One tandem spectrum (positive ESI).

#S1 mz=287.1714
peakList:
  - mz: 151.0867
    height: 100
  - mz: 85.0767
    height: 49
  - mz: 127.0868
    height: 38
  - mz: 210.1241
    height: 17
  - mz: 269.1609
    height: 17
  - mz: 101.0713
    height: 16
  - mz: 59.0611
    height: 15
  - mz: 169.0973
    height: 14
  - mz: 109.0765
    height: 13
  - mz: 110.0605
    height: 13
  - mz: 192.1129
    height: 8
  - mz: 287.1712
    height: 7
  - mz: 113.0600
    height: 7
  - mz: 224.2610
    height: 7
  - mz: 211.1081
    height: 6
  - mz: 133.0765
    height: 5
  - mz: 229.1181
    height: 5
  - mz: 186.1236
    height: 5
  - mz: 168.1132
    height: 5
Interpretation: C12H23N4O4+; most likely C12H22N4O4 as [M+H]+. No structure assigned.
Ranked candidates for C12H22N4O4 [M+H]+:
- N-(2,3,4-triacetamidobutyl)acetamide, CC(=O)NCC(NC(C)=O)C(CNC(C)=O)NC(C)=O 45%
- other 55%
Annotated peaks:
- 59.0611: C2H7N2+
- 85.0767: C4H9N2+
- 101.0713: C4H9N2O+
- 109.0765: C6H9N2+
- 110.0605: C6H8NO+
- 113.0600: C6H9O2+
- 127.0868: C6H11N2O+
- 133.0765: C8H9N2+
- 151.0867: C8H11N2O+
- 168.1132: C8H14N3O+
- 169.0973: C8H13N2O2+
- 186.1236: C8H16N3O2+
- 192.1129: C10H14N3O+
- 210.1241: C10H16N3O2+
- 211.1081: C10H15N2O3+
- 229.1181: C10H17N2O4+
- 269.1609: C12H21N4O3+
- 287.1712: precursor
